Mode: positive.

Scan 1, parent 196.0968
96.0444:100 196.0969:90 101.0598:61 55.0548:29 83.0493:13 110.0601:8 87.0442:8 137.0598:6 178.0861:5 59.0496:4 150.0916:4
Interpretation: Ion formula C10H14NO3+; adduct and structure open. (p = 0.99). Elutes at 22 s.
Annotated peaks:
- 196.0969 C10H14NO3+ precursor
- 178.0861 C10H12NO2+ loss of H2O
- 137.0598 C8H9O2+ loss of C2H5NO
- 110.0601 C6H8NO+ loss of C4H6O2
- 101.0598 C5H9O2+ loss of C5H5NO
- 96.0444 C5H6NO+
- 87.0442 C4H7O2+
- 83.0493 C5H7O+
- 59.0496 C3H7O+
- 55.0548 C4H7+

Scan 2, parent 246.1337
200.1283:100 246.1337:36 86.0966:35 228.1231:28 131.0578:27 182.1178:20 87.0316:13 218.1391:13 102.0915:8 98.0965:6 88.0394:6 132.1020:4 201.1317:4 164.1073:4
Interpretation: Ion formula C11H20NO5+; adduct and structure open. Likely class: Carboxylic acids and derivatives. (p = 1.00). Elutes at 22 s.
Annotated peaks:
- 246.1337 C11H20NO5+ precursor
- 228.1231 C11H18NO4+ loss of H2O
- 218.1391 C10H20NO4+ loss of CO
- 200.1283 C10H18NO3+ loss of CH2O2
- 182.1178 C10H16NO2+ loss of CH2O2 + H2O
- 164.1073 C10H14NO+ loss of CH6O4
- 132.1020 C6H14NO2+
- 102.0915 C5H12NO+
- 98.0965 C6H12N+
- 88.0394 C3H6NO2+
- 86.0966 C5H12N+

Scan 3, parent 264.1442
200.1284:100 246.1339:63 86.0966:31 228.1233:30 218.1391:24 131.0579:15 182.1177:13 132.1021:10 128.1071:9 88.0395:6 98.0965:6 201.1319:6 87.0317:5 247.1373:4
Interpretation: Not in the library, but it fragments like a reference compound (CC(C)(C)C(N)C(=O)OCC(=O)C(O)C(O)C(O)CO) offset by -30.0106 = -CH2O. (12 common, 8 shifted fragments) That gives C11H21NO6 ([M+H]+). The scaffold is a hypothesis. Elutes at 23 s.
Annotated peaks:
- 246.1339 C11H20NO5+ loss of H2O
- 228.1233 C11H18NO4+ loss of 2 H2O
- 218.1391 C10H20NO4+ loss of CH2O2
- 200.1284 C10H18NO3+ loss of CH2O2 + H2O
- 182.1177 C10H16NO2+ loss of CH6O4
- 132.1021 C6H14NO2+
- 128.1071 C7H14NO+
- 98.0965 C6H12N+
- 86.0966 C5H12N+

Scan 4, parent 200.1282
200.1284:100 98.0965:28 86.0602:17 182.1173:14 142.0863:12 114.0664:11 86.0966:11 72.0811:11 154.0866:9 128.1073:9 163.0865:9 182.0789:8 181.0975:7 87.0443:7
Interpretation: Ion formula C10H18NO3+; adduct and structure open. (p = 0.99). Elutes at 24 s.
Annotated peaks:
- 200.1284 C10H18NO3+ precursor
- 182.1173 C10H16NO2+ loss of H2O
- 154.0866 C8H12NO2+ loss of C2H6O
- 142.0863 C7H12NO2+ loss of C3H6O
- 128.1073 C7H14NO+ loss of C3H4O2
- 98.0965 C6H12N+
- 87.0443 C4H7O2+
- 86.0966 C5H12N+
- 86.0602 C4H8NO+
- 72.0811 C4H10N+

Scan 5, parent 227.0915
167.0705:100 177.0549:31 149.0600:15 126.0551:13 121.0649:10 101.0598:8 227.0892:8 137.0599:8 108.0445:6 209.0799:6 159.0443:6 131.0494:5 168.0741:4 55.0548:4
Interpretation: Ion C11H15O5+, likely [M+H]+ of C11H14O5; structure open. (p = 0.95). Elutes at 24 s.
Annotated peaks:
- 227.0892 C11H15O5+ precursor
- 177.0549 C10H9O3+ loss of CH6O2
- 167.0705 C9H11O3+ loss of C2H4O2
- 159.0443 C10H7O2+ loss of CH8O3
- 149.0600 C9H9O2+ loss of C2H6O3
- 137.0599 C8H9O2+ loss of C3H6O3
- 131.0494 C9H7O+ loss of C2H8O4
- 121.0649 C8H9O+
- 101.0598 C5H9O2+
- 55.0548 C4H7+

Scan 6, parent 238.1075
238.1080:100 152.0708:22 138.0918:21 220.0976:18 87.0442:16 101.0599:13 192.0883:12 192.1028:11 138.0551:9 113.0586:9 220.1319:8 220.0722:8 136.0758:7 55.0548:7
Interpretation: Ion C12H16NO4+, likely [M+H]+ of C12H15NO4; structure open. (p = 0.85). Elutes at 26 s.
Annotated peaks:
- 238.1080 C12H16NO4+ precursor
- 220.0976 C12H14NO3+ loss of H2O
- 192.1028 C11H14NO2+ loss of CH2O2
- 152.0708 C8H10NO2+ loss of C4H6O2
- 138.0918 C8H12NO+
- 138.0551 C7H8NO2+
- 136.0758 C8H10NO+
- 101.0599 C5H9O2+
- 87.0442 C4H7O2+
- 55.0548 C4H7+

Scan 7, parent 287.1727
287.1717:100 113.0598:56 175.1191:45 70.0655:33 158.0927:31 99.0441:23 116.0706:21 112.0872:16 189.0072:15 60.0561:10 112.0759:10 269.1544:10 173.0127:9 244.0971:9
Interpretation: Ion C12H23N4O4+, likely [M+H]+ of C12H22N4O4; structure open. Likely class: Carboxylic acids and derivatives. (p = 0.96). Elutes at 28 s.
Annotated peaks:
- 287.1717 C12H23N4O4+ precursor
- 175.1191 C6H15N4O2+
- 158.0927 C6H12N3O2+
- 116.0706 C5H10NO2+
- 113.0598 C6H9O2+
- 112.0872 C5H10N3+
- 112.0759 C6H10NO+
- 99.0441 C5H7O2+
- 70.0655 C4H8N+
Possible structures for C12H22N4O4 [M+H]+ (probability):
- CC(=O)CCCC(=O)NC(CCCNC(=N)N)C(=O)O (in silico), p=13%
- CCC(=O)CCC(=O)NC(CCCNC(=N)N)C(=O)O (in silico), p=3%
- not listed, p=84%

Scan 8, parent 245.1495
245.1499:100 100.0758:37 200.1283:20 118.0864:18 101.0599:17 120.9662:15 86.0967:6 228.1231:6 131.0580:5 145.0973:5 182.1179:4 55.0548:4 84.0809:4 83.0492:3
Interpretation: Ion formula C11H21N2O4+; adduct and structure open. Likely class: Carboxylic acids and derivatives. (p = 1.00). Elutes at 29 s.
Annotated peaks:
- 245.1499 C11H21N2O4+ precursor
- 228.1231 C11H18NO4+ loss of NH3
- 200.1283 C10H18NO3+ loss of CH3NO
- 182.1179 C10H16NO2+ loss of CH5NO2
- 145.0973 C6H13N2O2+
- 118.0864 C5H12NO2+
- 101.0599 C5H9O2+
- 100.0758 C5H10NO+
- 86.0967 C5H12N+
- 84.0809 C5H10N+
- 83.0492 C5H7O+
- 55.0548 C4H7+

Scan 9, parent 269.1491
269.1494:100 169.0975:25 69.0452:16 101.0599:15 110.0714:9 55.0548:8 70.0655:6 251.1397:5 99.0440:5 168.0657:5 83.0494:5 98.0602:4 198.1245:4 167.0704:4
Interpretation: Best ion formula, uncertain: C13H21N2O4+. Another ion of the same compound would help confirm this. (p = 0.69). Elutes at 29 s.
Annotated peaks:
- 269.1494 C13H21N2O4+ precursor
- 251.1397 C13H19N2O3+ loss of H2O
- 169.0975 C8H13N2O2+
- 168.0657 C8H10NO3+
- 167.0704 C9H11O3+
- 101.0599 C5H9O2+
- 99.0440 C5H7O2+
- 98.0602 C5H8NO+
- 83.0494 C5H7O+
- 70.0655 C4H8N+
- 69.0452 C3H5N2+
- 55.0548 C4H7+

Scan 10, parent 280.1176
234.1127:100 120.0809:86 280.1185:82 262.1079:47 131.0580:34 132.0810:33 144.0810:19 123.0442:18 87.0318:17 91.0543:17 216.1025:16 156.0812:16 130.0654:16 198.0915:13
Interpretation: Ion formula C14H18NO5+; adduct and structure open. Likely class: Carboxylic acids and derivatives. (p = 0.99). Elutes at 29 s.
Annotated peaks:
- 280.1185 C14H18NO5+ precursor
- 262.1079 C14H16NO4+ loss of H2O
- 234.1127 C13H16NO3+ loss of CH2O2
- 216.1025 C13H14NO2+ loss of CH2O2 + H2O
- 198.0915 C13H12NO+ loss of CH6O4
- 156.0812 C11H10N+
- 144.0810 C10H10N+
- 132.0810 C9H10N+
- 130.0654 C9H8N+
- 123.0442 C7H7O2+
- 120.0809 C8H10N+
- 91.0543 C7H7+

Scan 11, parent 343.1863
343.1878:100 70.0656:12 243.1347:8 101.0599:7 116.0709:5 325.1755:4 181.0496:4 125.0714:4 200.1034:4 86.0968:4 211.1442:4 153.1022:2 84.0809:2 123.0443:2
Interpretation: Ion C16H27N2O6+, likely [M+H]+ of C16H26N2O6; structure open. (p = 0.76). Elutes at 29 s.
Annotated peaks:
- 343.1878 C16H27N2O6+ precursor
- 325.1755 C16H25N2O5+ loss of H2O
- 243.1347 C11H19N2O4+
- 211.1442 C11H19N2O2+
- 181.0496 C9H9O4+
- 153.1022 C8H13N2O+
- 125.0714 C6H9N2O+
- 123.0443 C7H7O2+
- 116.0709 C5H10NO2+
- 101.0599 C5H9O2+
- 86.0968 C5H12N+
- 84.0809 C5H10N+
- 70.0656 C4H8N+

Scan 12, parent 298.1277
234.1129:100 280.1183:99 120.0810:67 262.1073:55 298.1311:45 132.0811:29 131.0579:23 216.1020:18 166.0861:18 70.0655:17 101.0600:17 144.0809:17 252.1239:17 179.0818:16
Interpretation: Ion C14H20NO6+, likely [M+H]+ of C14H19NO6; structure open. Likely class: Carboxylic acids and derivatives. (p = 0.94). Elutes at 30 s.
Annotated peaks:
- 298.1311 C14H20NO6+ precursor
- 280.1183 C14H18NO5+ loss of H2O
- 262.1073 C14H16NO4+ loss of 2 H2O
- 252.1239 C13H18NO4+ loss of CH2O2
- 234.1129 C13H16NO3+ loss of CH2O2 + H2O
- 216.1020 C13H14NO2+ loss of CH6O4
- 166.0861 C9H12NO2+
- 144.0809 C10H10N+
- 132.0811 C9H10N+
- 120.0810 C8H10N+
- 101.0600 C5H9O2+
- 70.0655 C4H8N+
Possible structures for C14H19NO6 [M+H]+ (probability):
- O=C(O)C(Cc1ccccc1)NCC1(O)OCC(O)C1O, p=24%
- O=C(O)C(Cc1ccccc1)NCC(=O)C(O)C(O)CO, p=19%
- not listed, p=57%

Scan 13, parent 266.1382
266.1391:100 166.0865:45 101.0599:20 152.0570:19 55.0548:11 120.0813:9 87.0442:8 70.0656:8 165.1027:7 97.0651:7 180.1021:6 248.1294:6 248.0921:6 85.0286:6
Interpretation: Ion formula C14H20NO4+; adduct and structure open. (p = 0.99). Elutes at 30 s.
Annotated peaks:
- 266.1391 C14H20NO4+ precursor
- 248.1294 C14H18NO3+ loss of H2O
- 180.1021 C10H14NO2+ loss of C4H6O2
- 166.0865 C9H12NO2+
- 120.0813 C8H10N+
- 101.0599 C5H9O2+
- 97.0651 C6H9O+
- 87.0442 C4H7O2+
- 85.0286 C4H5O2+
- 70.0656 C4H8N+
- 55.0548 C4H7+

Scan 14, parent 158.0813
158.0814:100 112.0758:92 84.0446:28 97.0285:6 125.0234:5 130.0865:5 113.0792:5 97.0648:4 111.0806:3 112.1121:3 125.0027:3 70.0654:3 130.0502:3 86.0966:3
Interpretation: Ion formula C7H12NO3+; adduct and structure open. Likely class: Carboxylic acids and derivatives. (p = 1.00). Elutes at 31 s.
Annotated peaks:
- 158.0814 C7H12NO3+ precursor
- 130.0865 C6H12NO2+ loss of CO
- 112.0758 C6H10NO+ loss of CH2O2
- 97.0648 C6H9O+ loss of CH3NO2
- 97.0285 C5H5O2+ loss of C2H7NO
- 84.0446 C4H6NO+ loss of C3H6O2
Possible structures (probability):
- 2-(ethylamino)pentanedioic acid, CCNC(CCC(=O)O)C(=O)O as [M+H-H2O]+, p=10%
- 1-ethyl-5-oxopyrrolidine-2-carboxylic acid, CCN1C(=O)CCC1C(=O)O as [M+H]+, p=6%
- not listed, p=84%

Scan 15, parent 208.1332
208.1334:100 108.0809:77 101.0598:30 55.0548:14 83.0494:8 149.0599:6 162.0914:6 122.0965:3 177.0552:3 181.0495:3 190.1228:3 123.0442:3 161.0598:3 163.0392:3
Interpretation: Ion formula C12H18NO2+; adduct and structure open. (p = 0.99). Elutes at 32 s.
Annotated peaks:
- 208.1334 C12H18NO2+ precursor
- 162.0914 C10H12NO+ loss of C2H6O
- 149.0599 C9H9O2+ loss of C3H9N
- 122.0965 C8H12N+ loss of C4H6O2
- 108.0809 C7H10N+
- 101.0598 C5H9O2+
- 83.0494 C5H7O+
- 55.0548 C4H7+

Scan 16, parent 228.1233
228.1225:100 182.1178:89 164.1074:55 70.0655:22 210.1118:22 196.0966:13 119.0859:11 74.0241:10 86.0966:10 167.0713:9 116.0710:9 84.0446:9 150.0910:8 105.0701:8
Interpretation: Ion C11H18NO4+, likely [M+H]+ of C11H17NO4; structure open. Likely class: Carboxylic acids and derivatives. (p = 0.95). Elutes at 33 s.
Annotated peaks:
- 228.1225 C11H18NO4+ precursor
- 210.1118 C11H16NO3+ loss of H2O
- 196.0966 C10H14NO3+ loss of CH4O
- 182.1178 C10H16NO2+ loss of CH2O2
- 167.0713 C9H11O3+ loss of C2H7NO
- 164.1074 C10H14NO+ loss of CH2O2 + H2O
- 150.0910 C9H12NO+ loss of C2H6O3
- 119.0859 C9H11+
- 116.0710 C5H10NO2+
- 105.0701 C8H9+
- 86.0966 C5H12N+
- 84.0446 C4H6NO+
- 74.0241 C2H4NO2+
- 70.0655 C4H8N+

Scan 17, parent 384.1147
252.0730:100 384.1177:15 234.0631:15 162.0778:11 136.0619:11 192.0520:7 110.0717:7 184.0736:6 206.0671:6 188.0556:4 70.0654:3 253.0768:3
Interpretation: [M+H]+ of S-N6-succinyladenosine (C14H17N5O8); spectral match. O=C(O)CC(Nc1ncnc2c1ncn2C1OC(CO)C(O)C1O)C(=O)O. Compound class: Nucleosides, nucleotides, and analogues > Purine nucleosides. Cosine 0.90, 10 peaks. Elutes at 33 s.
Annotated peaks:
- 384.1177 C14H18N5O8+ precursor
- 252.0730 C9H10N5O4+
- 234.0631 C9H8N5O3+
- 192.0520 C7H6N5O2+
- 188.0556 C7H10NO5+
- 162.0778 C7H8N5+
- 136.0619 C5H6N5+ protonated adenine

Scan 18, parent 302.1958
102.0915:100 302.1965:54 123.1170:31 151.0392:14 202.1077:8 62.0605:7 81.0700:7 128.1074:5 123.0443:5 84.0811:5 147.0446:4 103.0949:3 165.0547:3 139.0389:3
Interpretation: Best ion formula, uncertain: C15H28NO5+. (p = 0.66). Elutes at 33 s.
Annotated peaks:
- 302.1965 C15H28NO5+ precursor
- 202.1077 C9H16NO4+
- 151.0392 C8H7O3+
- 128.1074 C7H14NO+
- 123.1170 C9H15+
- 123.0443 C7H7O2+
- 102.0915 C5H12NO+
- 84.0811 C5H10N+
- 81.0700 C6H9+
- 62.0605 C2H8NO+
Possible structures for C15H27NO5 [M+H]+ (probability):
- CC1(C)CC(O)CC(C)(C)N1CCOC(=O)CCC(=O)O, p=41%
- CC1(C)CC(OC(=O)CCC(=O)O)CC(C)(C)N1CCO, p=8%
- not listed, p=51%

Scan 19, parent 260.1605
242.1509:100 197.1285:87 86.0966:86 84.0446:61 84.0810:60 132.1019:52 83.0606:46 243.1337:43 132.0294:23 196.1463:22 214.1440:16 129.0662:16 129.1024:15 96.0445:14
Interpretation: Ion C11H22N3O4+, likely [M+H]+ of C11H21N3O4; structure open. Likely class: Carboxylic acids and derivatives. (p = 0.93). Elutes at 34 s.
Annotated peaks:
- 243.1337 C11H19N2O4+ loss of NH3
- 242.1509 C11H20N3O3+ loss of H2O
- 197.1285 C10H17N2O2+ loss of CH5NO2
- 132.1019 C6H14NO2+
- 132.0294 C4H6NO4+
- 129.1024 C6H13N2O+
- 129.0662 C5H9N2O2+
- 96.0445 C5H6NO+
- 86.0966 C5H12N+
- 84.0810 C5H10N+
- 84.0446 C4H6NO+
- 83.0606 C4H7N2+
Possible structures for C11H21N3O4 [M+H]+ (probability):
- Gln-Ile, CCC(C)C(NC(=O)C(N)CCC(N)=O)C(=O)O, p=10%
- Gln-Leu, CC(C)CC(NC(=O)C(N)CCC(N)=O)C(=O)O, p=6%
- not listed, p=84%

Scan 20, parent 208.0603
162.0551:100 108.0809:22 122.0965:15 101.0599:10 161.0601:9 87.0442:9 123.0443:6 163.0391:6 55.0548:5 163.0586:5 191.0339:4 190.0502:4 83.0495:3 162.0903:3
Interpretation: Ion C10H10NO4+, likely [M+H]+ of C10H9NO4; structure open. (p = 0.94). Elutes at 37 s.
Annotated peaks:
- 191.0339 C10H7O4+ loss of NH3
- 190.0502 C10H8NO3+ loss of H2O
- 163.0391 C9H7O3+ loss of CH3NO
- 162.0551 C9H8NO2+ loss of CH2O2
- 123.0443 C7H7O2+ loss of C3H3NO2
- 108.0809 C7H10N+ loss of C3O4
- 87.0442 C4H7O2+
- 55.0548 C4H7+
Possible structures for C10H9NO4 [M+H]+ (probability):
- 2-(5,6-dihydroxy-1H-indol-3-yl)acetic acid, O=C(O)Cc1c[nH]c2cc(O)c(O)cc12, p=4%
- JS-1, O=C(O)C1Cc2cc(O)c(O)cc2C=N1, p=3%
- 6,7-dihydro-5H-[1,3]dioxolo[4,5-f]indole-6-carboxylic acid, O=C(O)C1Cc2cc3c(cc2N1)OCO3, p=3%
- not listed, p=90%

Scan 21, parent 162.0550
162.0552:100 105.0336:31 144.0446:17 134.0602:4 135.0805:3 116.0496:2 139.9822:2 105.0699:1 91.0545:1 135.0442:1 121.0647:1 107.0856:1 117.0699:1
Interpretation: Ion formula C9H8NO2+; adduct and structure open. (p = 0.99). Elutes at 37 s.
Annotated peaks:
- 162.0552 C9H8NO2+ precursor
- 144.0446 C9H6NO+ loss of H2O
- 135.0442 C8H7O2+ loss of HCN
- 134.0602 C8H8NO+ loss of CO
- 116.0496 C8H6N+ loss of CH2O2
- 105.0336 C7H5O+ loss of C2H3NO
- 91.0545 C7H7+ loss of C2HNO2

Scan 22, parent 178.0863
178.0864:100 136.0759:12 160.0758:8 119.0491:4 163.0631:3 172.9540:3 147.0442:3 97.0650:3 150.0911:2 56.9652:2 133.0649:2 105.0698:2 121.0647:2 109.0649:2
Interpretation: Ion formula C10H12NO2+; adduct and structure open. (p = 0.99). Elutes at 37 s.
Annotated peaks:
- 178.0864 C10H12NO2+ precursor
- 163.0631 C9H9NO2+•
- 160.0758 C10H10NO+ loss of H2O
- 150.0911 C9H12NO+ loss of CO
- 147.0442 C9H7O2+ loss of CH5N
- 136.0759 C8H10NO+ loss of C2H2O
- 133.0649 C9H9O+ loss of CH3NO
- 121.0647 C8H9O+ loss of C2H3NO
- 119.0491 C8H7O+ loss of C2H5NO
- 109.0649 C7H9O+ loss of C3H3NO
- 105.0698 C8H9+ loss of C2H3NO2
- 97.0650 C6H9O+ loss of C4H3NO

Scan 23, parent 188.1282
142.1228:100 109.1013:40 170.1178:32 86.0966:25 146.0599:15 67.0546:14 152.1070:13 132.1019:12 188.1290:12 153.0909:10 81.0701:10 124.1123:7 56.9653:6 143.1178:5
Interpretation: Ion formula C9H18NO3+; adduct and structure open. (p = 1.00). Elutes at 38 s.
Annotated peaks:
- 188.1290 C9H18NO3+ precursor
- 170.1178 C9H16NO2+ loss of H2O
- 153.0909 C9H13O2+ loss of H2O + NH3
- 152.1070 C9H14NO+ loss of 2 H2O
- 142.1228 C8H16NO+ loss of CH2O2
- 132.1019 C6H14NO2+ loss of C3H4O
- 124.1123 C8H14N+ loss of CH2O2 + H2O
- 109.1013 C8H13+ loss of CH5NO3
- 86.0966 C5H12N+
- 81.0701 C6H9+
- 67.0546 C5H7+

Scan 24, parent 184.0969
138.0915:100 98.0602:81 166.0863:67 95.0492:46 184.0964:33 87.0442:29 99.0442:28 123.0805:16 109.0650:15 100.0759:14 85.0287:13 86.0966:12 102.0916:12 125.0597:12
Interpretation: Ion formula C9H14NO3+; adduct and structure open. (p = 0.99). Elutes at 39 s.
Annotated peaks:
- 184.0964 C9H14NO3+ precursor
- 166.0863 C9H12NO2+ loss of H2O
- 138.0915 C8H12NO+ loss of CH2O2
- 125.0597 C7H9O2+ loss of C2H5NO
- 123.0805 C8H11O+ loss of CH3NO2
- 109.0650 C7H9O+ loss of C2H5NO2
- 102.0916 C5H12NO+ loss of C4H2O2
- 100.0759 C5H10NO+ loss of C4H4O2
- 99.0442 C5H7O2+ loss of C4H7NO
- 98.0602 C5H8NO+ loss of C4H6O2
- 95.0492 C6H7O+ loss of C3H7NO2
- 87.0442 C4H7O2+ loss of C5H7NO
- 86.0966 C5H12N+ loss of C4H2O3
- 85.0287 C4H5O2+ loss of C5H9NO

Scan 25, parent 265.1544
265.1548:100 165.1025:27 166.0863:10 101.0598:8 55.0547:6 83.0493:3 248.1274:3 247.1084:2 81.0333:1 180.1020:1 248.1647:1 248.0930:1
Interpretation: Ion formula C14H21N2O3+; adduct and structure open. (p = 0.99). Elutes at 41 s.
Annotated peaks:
- 265.1548 C14H21N2O3+ precursor
- 248.1274 C14H18NO3+ loss of NH3
- 166.0863 C9H12NO2+ loss of C5H9NO
- 165.1025 C9H13N2O+
- 101.0598 C5H9O2+
- 83.0493 C5H7O+
- 55.0547 C4H7+

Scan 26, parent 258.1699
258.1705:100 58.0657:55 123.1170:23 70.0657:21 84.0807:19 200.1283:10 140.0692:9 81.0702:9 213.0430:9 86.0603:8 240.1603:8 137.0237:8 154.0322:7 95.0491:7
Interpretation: Ion C13H24NO4+, likely [M+H]+ of C13H23NO4; structure open. (p = 0.70). Elutes at 42 s.
Annotated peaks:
- 258.1705 C13H24NO4+ precursor
- 240.1603 C13H22NO3+ loss of H2O
- 200.1283 C10H18NO3+ loss of C3H6O
- 137.0237 C7H5O3+
- 123.1170 C9H15+
- 95.0491 C6H7O+
- 86.0603 C4H8NO+
- 84.0807 C5H10N+
- 81.0702 C6H9+
- 70.0657 C4H8N+
- 58.0657 C3H8N+
Possible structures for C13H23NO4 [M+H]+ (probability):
- 4-oxo-4-(2,2,6,6-tetramethylpiperidin-4-yl)oxybutanoic acid, CC1(C)CC(OC(=O)CCC(=O)O)CC(C)(C)N1, p=19%
- COC(=O)CC(=O)OC1CC(C)(C)NC(C)(C)C1, p=8%
- CN1C(C)(C)CC(OC(=O)CC(=O)O)CC1(C)C, p=3%
- not listed, p=70%

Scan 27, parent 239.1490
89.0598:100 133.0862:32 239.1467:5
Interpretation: Ion formula C10H23O6+; adduct and structure open. Likely class: Organooxygen compounds. Possibly formed in the source. (p = 1.00). Elutes at 45 s.
Annotated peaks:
- 239.1467 C10H23O6+ precursor
- 133.0862 C6H13O3+
- 89.0598 C4H9O2+

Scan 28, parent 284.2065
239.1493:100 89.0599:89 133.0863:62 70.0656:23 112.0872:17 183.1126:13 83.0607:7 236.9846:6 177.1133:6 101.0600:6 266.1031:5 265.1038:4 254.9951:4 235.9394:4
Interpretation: Ion formula C12H30NO6+; adduct and structure open. Likely class: Organooxygen compounds. (p = 0.98). Elutes at 45 s.
Annotated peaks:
- 239.1493 C10H23O6+ loss of C2H7N
- 133.0863 C6H13O3+
- 101.0600 C5H9O2+
- 89.0599 C4H9O2+

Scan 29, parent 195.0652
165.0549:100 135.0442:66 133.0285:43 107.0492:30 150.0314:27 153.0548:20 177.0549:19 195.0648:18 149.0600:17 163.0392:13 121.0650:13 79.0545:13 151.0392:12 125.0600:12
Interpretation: Ion formula C10H11O4+; adduct and structure open. (p = 1.00). Elutes at 45 s.
Annotated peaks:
- 195.0648 C10H11O4+ precursor
- 177.0549 C10H9O3+ loss of H2O
- 165.0549 C9H9O3+ loss of CH2O
- 163.0392 C9H7O3+ loss of CH4O
- 153.0548 C8H9O3+ loss of C2H2O
- 151.0392 C8H7O3+ loss of C2H4O
- 150.0314 C8H6O3+•
- 149.0600 C9H9O2+ loss of CH2O2
- 135.0442 C8H7O2+ loss of C2H4O2
- 133.0285 C8H5O2+ loss of C2H6O2
- 125.0600 C7H9O2+ loss of C3H2O2
- 121.0650 C8H9O+ loss of C2H2O3
- 107.0492 C7H7O+ loss of C3H4O3
- 79.0545 C6H7+

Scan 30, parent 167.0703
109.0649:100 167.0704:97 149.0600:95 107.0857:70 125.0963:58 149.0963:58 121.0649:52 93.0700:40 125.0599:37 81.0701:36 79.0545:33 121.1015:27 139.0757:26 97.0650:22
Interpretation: Level 4: C9H11O3+. Elutes at 58 s.
Annotated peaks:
- 167.0704 C9H11O3+ precursor
- 149.0600 C9H9O2+ loss of H2O
- 139.0757 C8H11O2+ loss of CO
- 125.0599 C7H9O2+ loss of C2H2O
- 121.0649 C8H9O+ loss of CH2O2
- 109.0649 C7H9O+ loss of C2H2O2
- 97.0650 C6H9O+ loss of C3H2O2
- 93.0700 C7H9+ loss of C2H2O3
- 81.0701 C6H9+ loss of C3H2O3
- 79.0545 C6H7+ loss of C3H4O3

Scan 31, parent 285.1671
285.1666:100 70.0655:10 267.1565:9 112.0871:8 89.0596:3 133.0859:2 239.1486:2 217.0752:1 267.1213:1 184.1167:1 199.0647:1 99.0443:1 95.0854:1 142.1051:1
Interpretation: Level 4: C11H20N6O3 | [M+H]+. Elutes at 58 s.
Annotated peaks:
- 285.1666 C11H21N6O3+ precursor
- 267.1565 C11H19N6O2+ loss of H2O
- 112.0871 C5H10N3+
- 99.0443 C5H7O2+
- 95.0854 C7H11+
- 70.0655 C4H8N+

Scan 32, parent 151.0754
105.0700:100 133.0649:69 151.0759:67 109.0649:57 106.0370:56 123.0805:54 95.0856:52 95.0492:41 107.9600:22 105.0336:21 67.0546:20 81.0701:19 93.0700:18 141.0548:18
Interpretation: Ion formula C9H11O2+; adduct and structure open. (p = 1.00). Elutes at 67 s.
Annotated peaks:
- 151.0759 C9H11O2+ precursor
- 133.0649 C9H9O+ loss of H2O
- 123.0805 C8H11O+ loss of CO
- 109.0649 C7H9O+ loss of C2H2O
- 105.0700 C8H9+ loss of CH2O2
- 105.0336 C7H5O+ loss of C2H6O
- 95.0856 C7H11+ loss of C2O2
- 95.0492 C6H7O+ loss of C3H4O
- 93.0700 C7H9+ loss of C2H2O2
- 81.0701 C6H9+ loss of C3H2O2
- 67.0546 C5H7+ loss of C4H4O2

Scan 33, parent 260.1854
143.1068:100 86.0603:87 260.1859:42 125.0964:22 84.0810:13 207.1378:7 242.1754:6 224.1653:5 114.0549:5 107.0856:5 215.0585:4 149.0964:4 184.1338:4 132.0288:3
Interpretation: Ion formula C13H26NO4+; adduct and structure open. (p = 0.99). Elutes at 73 s.
Annotated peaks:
- 260.1859 C13H26NO4+ precursor
- 242.1754 C13H24NO3+ loss of H2O
- 224.1653 C13H22NO2+ loss of 2 H2O
- 207.1378 C13H19O2+ loss of 2 H2O + NH3
- 143.1068 C8H15O2+
- 125.0964 C8H13O+
- 114.0549 C5H8NO2+
- 107.0856 C8H11+
- 86.0603 C4H8NO+
- 84.0810 C5H10N+

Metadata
Organism or sample type: Homo sapiens
MS platform: Q Exactive
Preparation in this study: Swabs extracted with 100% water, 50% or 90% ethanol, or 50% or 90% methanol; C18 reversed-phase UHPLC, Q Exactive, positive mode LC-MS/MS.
Run details: method: C18 RP-UHPLC Q Exactive positive; extract: 100% water; swab type: S3; material: feces
Title: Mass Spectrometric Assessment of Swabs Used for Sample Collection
Tags: Swab, metabolomics, GNPS, feces
